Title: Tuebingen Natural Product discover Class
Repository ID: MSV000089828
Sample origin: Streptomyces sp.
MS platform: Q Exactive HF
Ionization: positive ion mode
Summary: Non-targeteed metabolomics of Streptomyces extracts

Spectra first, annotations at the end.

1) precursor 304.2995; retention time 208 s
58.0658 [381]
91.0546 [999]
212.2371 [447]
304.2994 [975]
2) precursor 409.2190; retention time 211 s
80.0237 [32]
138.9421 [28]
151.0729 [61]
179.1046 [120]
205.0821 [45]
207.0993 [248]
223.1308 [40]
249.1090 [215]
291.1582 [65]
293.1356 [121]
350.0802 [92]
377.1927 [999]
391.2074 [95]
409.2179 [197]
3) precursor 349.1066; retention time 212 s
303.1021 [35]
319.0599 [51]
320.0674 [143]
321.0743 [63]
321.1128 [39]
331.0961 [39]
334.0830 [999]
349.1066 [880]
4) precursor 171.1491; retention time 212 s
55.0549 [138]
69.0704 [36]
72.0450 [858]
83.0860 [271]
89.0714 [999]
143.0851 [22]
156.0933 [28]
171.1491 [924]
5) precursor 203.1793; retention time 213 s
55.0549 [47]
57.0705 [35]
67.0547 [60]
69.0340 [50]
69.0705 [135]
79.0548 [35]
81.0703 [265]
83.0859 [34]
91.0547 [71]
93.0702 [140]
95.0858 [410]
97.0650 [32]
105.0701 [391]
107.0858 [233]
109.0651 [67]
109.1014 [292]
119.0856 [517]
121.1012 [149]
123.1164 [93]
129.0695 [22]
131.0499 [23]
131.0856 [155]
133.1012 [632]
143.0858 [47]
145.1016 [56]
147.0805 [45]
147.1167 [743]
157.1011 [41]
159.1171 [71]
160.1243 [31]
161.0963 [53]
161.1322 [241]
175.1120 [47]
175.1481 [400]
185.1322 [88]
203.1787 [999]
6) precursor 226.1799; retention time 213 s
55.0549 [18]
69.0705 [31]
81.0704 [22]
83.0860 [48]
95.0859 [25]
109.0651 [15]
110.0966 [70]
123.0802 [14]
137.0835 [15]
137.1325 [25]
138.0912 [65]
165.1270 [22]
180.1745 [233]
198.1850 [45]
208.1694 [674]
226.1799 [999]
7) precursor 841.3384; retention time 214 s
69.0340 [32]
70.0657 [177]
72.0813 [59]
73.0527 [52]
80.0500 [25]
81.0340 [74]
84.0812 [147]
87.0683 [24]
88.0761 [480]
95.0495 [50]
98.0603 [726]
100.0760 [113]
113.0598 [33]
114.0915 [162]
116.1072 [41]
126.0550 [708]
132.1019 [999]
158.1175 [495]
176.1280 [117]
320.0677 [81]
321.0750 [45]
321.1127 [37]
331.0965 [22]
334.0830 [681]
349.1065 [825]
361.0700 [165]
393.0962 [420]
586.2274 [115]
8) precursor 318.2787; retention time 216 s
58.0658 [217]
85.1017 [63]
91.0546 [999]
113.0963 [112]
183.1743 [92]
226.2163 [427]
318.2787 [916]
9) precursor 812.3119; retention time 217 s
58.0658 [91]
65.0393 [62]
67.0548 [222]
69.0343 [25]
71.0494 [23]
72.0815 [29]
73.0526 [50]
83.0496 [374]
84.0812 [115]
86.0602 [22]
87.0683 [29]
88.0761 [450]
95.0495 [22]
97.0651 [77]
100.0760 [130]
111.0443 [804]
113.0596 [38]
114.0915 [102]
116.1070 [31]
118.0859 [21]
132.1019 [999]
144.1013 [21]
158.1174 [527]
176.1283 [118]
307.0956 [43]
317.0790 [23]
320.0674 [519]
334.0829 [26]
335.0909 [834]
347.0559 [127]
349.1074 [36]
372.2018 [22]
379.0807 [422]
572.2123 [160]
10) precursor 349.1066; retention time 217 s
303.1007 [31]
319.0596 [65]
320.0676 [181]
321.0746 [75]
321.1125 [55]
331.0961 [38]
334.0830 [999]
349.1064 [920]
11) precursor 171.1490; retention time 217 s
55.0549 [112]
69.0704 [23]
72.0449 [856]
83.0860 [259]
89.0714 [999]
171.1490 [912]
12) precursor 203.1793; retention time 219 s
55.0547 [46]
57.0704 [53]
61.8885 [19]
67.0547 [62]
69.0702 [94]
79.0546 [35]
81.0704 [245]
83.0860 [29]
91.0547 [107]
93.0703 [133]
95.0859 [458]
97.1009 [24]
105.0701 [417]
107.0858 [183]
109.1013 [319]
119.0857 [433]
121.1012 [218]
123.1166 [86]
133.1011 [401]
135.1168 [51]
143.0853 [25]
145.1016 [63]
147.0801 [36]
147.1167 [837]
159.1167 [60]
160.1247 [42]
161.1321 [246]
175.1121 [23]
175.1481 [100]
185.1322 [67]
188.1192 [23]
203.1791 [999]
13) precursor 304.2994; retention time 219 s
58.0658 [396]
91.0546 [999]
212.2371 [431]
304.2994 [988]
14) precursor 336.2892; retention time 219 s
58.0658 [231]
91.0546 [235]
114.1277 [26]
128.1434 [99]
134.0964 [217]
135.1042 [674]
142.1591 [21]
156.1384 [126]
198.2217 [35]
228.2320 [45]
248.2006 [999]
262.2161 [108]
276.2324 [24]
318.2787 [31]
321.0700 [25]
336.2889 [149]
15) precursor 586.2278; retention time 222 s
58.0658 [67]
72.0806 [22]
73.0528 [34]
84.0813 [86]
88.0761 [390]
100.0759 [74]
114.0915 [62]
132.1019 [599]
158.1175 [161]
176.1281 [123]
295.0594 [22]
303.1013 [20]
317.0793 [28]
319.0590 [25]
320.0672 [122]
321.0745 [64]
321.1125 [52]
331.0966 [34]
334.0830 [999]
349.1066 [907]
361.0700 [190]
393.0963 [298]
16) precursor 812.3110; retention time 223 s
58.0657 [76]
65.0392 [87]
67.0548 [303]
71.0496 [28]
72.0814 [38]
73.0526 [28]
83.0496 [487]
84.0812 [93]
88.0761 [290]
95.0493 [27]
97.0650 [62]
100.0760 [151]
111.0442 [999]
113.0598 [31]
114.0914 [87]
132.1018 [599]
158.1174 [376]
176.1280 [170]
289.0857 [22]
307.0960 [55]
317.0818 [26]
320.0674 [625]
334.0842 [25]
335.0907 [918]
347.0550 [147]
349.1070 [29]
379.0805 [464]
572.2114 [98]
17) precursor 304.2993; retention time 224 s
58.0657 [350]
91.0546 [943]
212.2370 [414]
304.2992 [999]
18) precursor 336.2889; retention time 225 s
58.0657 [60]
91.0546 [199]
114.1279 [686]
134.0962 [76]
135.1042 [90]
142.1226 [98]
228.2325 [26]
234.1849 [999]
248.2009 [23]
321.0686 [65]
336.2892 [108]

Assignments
1 (304.2995): [M]+ of C21H38N: Benzododecinium, CCCCCCCCCCCC[N+](C)(C)Cc1ccccc1, or an isomer much like it.
Ranked candidates for C21H38N [M]+: 0.97 Benzododecinium, CCCCCCCCCCCC[N+](C)(C)Cc1ccccc1; 0.03 something else
Peak formulas, by exact mass: 58.0658 = C3H8N+; 91.0546 = C7H7+; 212.2371 = C14H30N+ loss of C7H8; 304.2994 = C21H38N+ (precursor)
2 (409.2190): Ion C20H34NaO7+, likely [M+Na]+ of C20H34O7; structure open.
Peak formulas, by exact mass: 151.0729 = C7H12NaO2+; 179.1046 = C9H16NaO2+; 207.0993 = C10H16NaO3+; 293.1356 = C14H22NaO5+ loss of C6H12O2; 377.1927 = C19H30NaO6+ loss of CH4O; 409.2179 = C20H34NaO7+ (precursor)
3 (349.1066): Ion formula C21H17O5+; adduct and structure open. Possibly formed in the source.
Peak formulas, by exact mass: 319.0599 = C19H11O5+ loss of C2H6; 320.0674 = C19H12O5+•; 334.0830 = C20H14O5+•; 349.1066 = C21H17O5+ (precursor)
4 (171.1491): Ion C9H19N2O+, likely [M+H]+ of C9H18N2O; structure open.
Ranked candidates for C9H18N2O [M+H]+: 0.28 3-Cyclohexyl-1,1-dimethylurea, CN(C)C(=O)NC1CCCCC1; 0.72 something else
Peak formulas, by exact mass: 55.0549 = C4H7+ loss of C5H12N2O; 72.0450 = C3H6NO+ loss of C6H13N; 83.0860 = C6H11+ loss of C3H8N2O; 89.0714 = C3H9N2O+ loss of C6H10; 171.1491 = C9H19N2O+ (precursor)
5 (203.1793): Ion formula C15H23+; adduct and structure open.
Peak formulas, by exact mass: 55.0549 = C4H7+ loss of C11H16; 57.0705 = C4H9+ loss of C11H14; 67.0547 = C5H7+ loss of C10H16; 69.0705 = C5H9+ loss of C10H14; 79.0548 = C6H7+ loss of C9H16; 81.0703 = C6H9+ loss of C9H14; 83.0859 = C6H11+ loss of C9H12; 91.0547 = C7H7+ loss of C8H16; 93.0702 = C7H9+ loss of C8H14; 95.0858 = C7H11+ loss of C8H12; 105.0701 = C8H9+ loss of C7H14; 107.0858 = C8H11+ loss of C7H12; 109.1014 = C8H13+ loss of C7H10; 119.0856 = C9H11+ loss of C6H12; 121.1012 = C9H13+ loss of C6H10; 123.1164 = C9H15+ loss of C6H8; 131.0856 = C10H11+ loss of C5H12; 133.1012 = C10H13+ loss of C5H10; 145.1016 = C11H13+ loss of C4H10; 147.1167 = C11H15+ loss of C4H8; 159.1171 = C12H15+ loss of C3H8; 161.1322 = C12H17+ loss of C3H6; 175.1481 = C13H19+ loss of C2H4; 203.1787 = C15H23+ (precursor)
6 (226.1799): Ion C13H24NO2+, likely [M+H]+ of C13H23NO2; structure open.
Peak formulas, by exact mass: 69.0705 = C5H9+ loss of C8H15NO2; 83.0860 = C6H11+ loss of C7H13NO2; 110.0966 = C7H12N+ loss of C6H12O2; 138.0912 = C8H12NO+ loss of C5H12O; 180.1745 = C12H22N+ loss of CH2O2; 198.1850 = C12H24NO+ loss of CO; 208.1694 = C13H22NO+ loss of H2O; 226.1799 = C13H24NO2+ (precursor)
7 (841.3384): Ion C42H53N2O16+, likely [M+H]+ of C42H52N2O16; structure open. Likely class: Anthracyclines.
Ranked candidates for C42H52N2O16 [M+H]+: 0.44 CCC1(O)CC(OC2CC(N(C)C)C(OC3CC(O)C(OC4OC(C)C(=O)C=C4N)C(C)O3)C(C)O2)c2c(cc3c(c2O)C(=O)c2c(O)ccc(O)c2C3=O)C1C(=O)OC; 0.11 11-Hydroxy-aclacinomycin X, CCC1(O)CC(OC2CC(N(C)C)C(OC3CC(O)C(OC4OC(C)C(=O)C=C4N)C(C)O3)C(C)O2)c2c(O)c3c(c(O)c2C1C(=O)OC)C(=O)c1cccc(O)c1C3=O; 0.45 something else
Peak formulas, by exact mass: 70.0657 = C4H8N+; 72.0813 = C4H10N+; 81.0340 = C5H5O+; 84.0812 = C5H10N+; 88.0761 = C4H10NO+; 95.0495 = C6H7O+; 98.0603 = C5H8NO+; 100.0760 = C5H10NO+; 114.0915 = C6H12NO+; 116.1072 = C6H14NO+; 126.0550 = C6H8NO2+; 132.1019 = C6H14NO2+; 158.1175 = C8H16NO2+; 176.1280 = C8H18NO3+; 334.0830 = C20H14O5+•; 349.1065 = C21H17O5+; 361.0700 = C21H13O6+; 393.0962 = C22H17O7+; 586.2274 = C30H36NO11+
8 (318.2787): Ion formula C21H36NO+; adduct and structure open. Likely class: Benzene and substituted derivatives.
Peak formulas, by exact mass: 58.0658 = C3H8N+; 85.1017 = C6H13+; 91.0546 = C7H7+; 113.0963 = C7H13O+; 183.1743 = C12H23O+ loss of C9H13N; 226.2163 = C14H28NO+ loss of C7H8; 318.2787 = C21H36NO+ (precursor)
9 (812.3119): Ion C41H50NO16+, likely [M+H]+ of C41H49NO16; structure open. Likely class: Anthracyclines.
Ranked candidates for C41H49NO16 [M+H]+: 0.43 1-Hydroxyauramycin B, COC(=O)C1c2cc3c(c(O)c2C(OC2CC(N(C)C)C(OC4CC5OC6CC(=O)C(C)OC6OC5C(C)O4)C(C)O2)CC1(C)O)C(=O)c1c(O)ccc(O)c1C3=O; 0.05 COC(=O)C1c2c(O)c3c(c(O)c2C(OC2CC(N(C)C)C(OC4CC5OC6CC(=O)C(C)OC6OC5C(C)O4)C(C)O2)CC1(C)O)C(=O)c1c(O)cccc1C3=O; 0.52 something else
Peak formulas, by exact mass: 58.0658 = C3H8N+; 65.0393 = C5H5+; 67.0548 = C5H7+; 83.0496 = C5H7O+; 84.0812 = C5H10N+; 88.0761 = C4H10NO+; 97.0651 = C6H9O+; 100.0760 = C5H10NO+; 111.0443 = C6H7O2+; 114.0915 = C6H12NO+; 132.1019 = C6H14NO2+; 158.1174 = C8H16NO2+; 176.1283 = C8H18NO3+; 320.0674 = C19H12O5+•; 335.0909 = C20H15O5+; 347.0559 = C20H11O6+; 379.0807 = C21H15O7+; 572.2123 = C29H34NO11+
10 (349.1066): Ion formula C21H17O5+; adduct and structure open. Possibly formed in the source.
Peak formulas, by exact mass: 319.0596 = C19H11O5+ loss of C2H6; 320.0676 = C19H12O5+•; 321.1125 = C20H17O4+ loss of CO; 334.0830 = C20H14O5+•; 349.1064 = C21H17O5+ (precursor)
11 (171.1490): Ion C9H19N2O+, likely [M+H]+ of C9H18N2O; structure open.
Ranked candidates for C9H18N2O [M+H]+: 0.28 3-Cyclohexyl-1,1-dimethylurea, CN(C)C(=O)NC1CCCCC1; 0.72 something else
Peak formulas, by exact mass: 55.0549 = C4H7+ loss of C5H12N2O; 72.0449 = C3H6NO+ loss of C6H13N; 83.0860 = C6H11+ loss of C3H8N2O; 89.0714 = C3H9N2O+ loss of C6H10; 171.1490 = C9H19N2O+ (precursor)
12 (203.1793): Ion formula C15H23+; adduct and structure open.
Peak formulas, by exact mass: 55.0547 = C4H7+ loss of C11H16; 57.0704 = C4H9+ loss of C11H14; 67.0547 = C5H7+ loss of C10H16; 69.0702 = C5H9+ loss of C10H14; 79.0546 = C6H7+ loss of C9H16; 81.0704 = C6H9+ loss of C9H14; 91.0547 = C7H7+ loss of C8H16; 93.0703 = C7H9+ loss of C8H14; 95.0859 = C7H11+ loss of C8H12; 105.0701 = C8H9+ loss of C7H14; 107.0858 = C8H11+ loss of C7H12; 109.1013 = C8H13+ loss of C7H10; 119.0857 = C9H11+ loss of C6H12; 121.1012 = C9H13+ loss of C6H10; 123.1166 = C9H15+ loss of C6H8; 133.1011 = C10H13+ loss of C5H10; 135.1168 = C10H15+ loss of C5H8; 145.1016 = C11H13+ loss of C4H10; 147.1167 = C11H15+ loss of C4H8; 159.1167 = C12H15+ loss of C3H8; 161.1321 = C12H17+ loss of C3H6; 175.1481 = C13H19+ loss of C2H4; 203.1791 = C15H23+ (precursor)
13 (304.2994): [M]+ of C21H38N: Benzododecinium, CCCCCCCCCCCC[N+](C)(C)Cc1ccccc1, or an isomer much like it. Likely class: Benzene and substituted derivatives.
Ranked candidates for C21H38N [M]+: 0.97 Benzododecinium, CCCCCCCCCCCC[N+](C)(C)Cc1ccccc1; 0.03 something else
Peak formulas, by exact mass: 58.0658 = C3H8N+; 91.0546 = C7H7+; 212.2371 = C14H30N+ loss of C7H8; 304.2994 = C21H38N+ (precursor)
14 (336.2892): Ion formula C21H38NO2+; adduct and structure open.
Peak formulas, by exact mass: 58.0658 = C3H8N+; 91.0546 = C7H7+; 128.1434 = C8H18N+; 134.0964 = C9H12N+; 135.1042 = C9H13N+•; 156.1384 = C9H18NO+ loss of C12H20O; 228.2320 = C14H30NO+ loss of C7H8O; 248.2006 = C16H26NO+ loss of C5H12O; 262.2161 = C17H28NO+ loss of C4H10O; 336.2889 = C21H38NO2+ (precursor)
15 (586.2278): Putatively Pyrromycin (C30H35NO11, [M+H]+): CCC1(O)CC(OC2CC(N(C)C)C(O)C(C)O2)c2c(cc3c(c2O)C(=O)c2c(O)ccc(O)c2C3=O)C1C(=O)OC.
Peak formulas, by exact mass: 58.0658 = C3H8N+; 72.0806 = C4H10N+; 84.0813 = C5H10N+; 88.0761 = C4H10NO+; 100.0759 = C5H10NO+; 114.0915 = C6H12NO+; 132.1019 = C6H14NO2+; 158.1175 = C8H16NO2+ (piece *C1CC(N(C)C)C(O)C(C)O1); 176.1281 = C8H18NO3+ (piece *OC1CC(N(C)C)C(O)C(C)O1); 321.1125 = C20H17O4+; 331.0966 = C21H15O4+; 334.0830 = C20H14O5+•; 349.1066 = C21H17O5+; 393.0963 = C22H17O7+ loss of C8H19NO4
16 (812.3110): Ion C41H50NO16+, likely [M+H]+ of C41H49NO16; structure open. Likely class: Anthracyclines.
Ranked candidates for C41H49NO16 [M+H]+: 0.43 1-Hydroxyauramycin B, COC(=O)C1c2cc3c(c(O)c2C(OC2CC(N(C)C)C(OC4CC5OC6CC(=O)C(C)OC6OC5C(C)O4)C(C)O2)CC1(C)O)C(=O)c1c(O)ccc(O)c1C3=O; 0.05 COC(=O)C1c2c(O)c3c(c(O)c2C(OC2CC(N(C)C)C(OC4CC5OC6CC(=O)C(C)OC6OC5C(C)O4)C(C)O2)CC1(C)O)C(=O)c1c(O)cccc1C3=O; 0.52 something else
Peak formulas, by exact mass: 58.0657 = C3H8N+; 65.0392 = C5H5+; 67.0548 = C5H7+; 83.0496 = C5H7O+; 84.0812 = C5H10N+; 88.0761 = C4H10NO+; 97.0650 = C6H9O+; 100.0760 = C5H10NO+; 111.0442 = C6H7O2+; 114.0914 = C6H12NO+; 132.1018 = C6H14NO2+; 158.1174 = C8H16NO2+; 176.1280 = C8H18NO3+; 307.0960 = C19H15O4+; 320.0674 = C19H12O5+•; 347.0550 = C20H11O6+
17 (304.2993): [M]+ of C21H38N: Benzododecinium, CCCCCCCCCCCC[N+](C)(C)Cc1ccccc1, or an isomer much like it. Likely class: Benzene and substituted derivatives.
Ranked candidates for C21H38N [M]+: 0.97 Benzododecinium, CCCCCCCCCCCC[N+](C)(C)Cc1ccccc1; 0.03 something else
Peak formulas, by exact mass: 58.0657 = C3H8N+; 91.0546 = C7H7+; 212.2370 = C14H30N+ loss of C7H8; 304.2992 = C21H38N+ (precursor)
18 (336.2889): Ion formula C21H38NO2+; adduct and structure open.
Peak formulas, by exact mass: 58.0657 = C3H8N+; 91.0546 = C7H7+; 114.1279 = C7H16N+; 134.0962 = C9H12N+; 142.1226 = C8H16NO+ loss of C13H22O; 234.1849 = C15H24NO+ loss of C6H14O; 336.2892 = C21H38NO2+ (precursor)
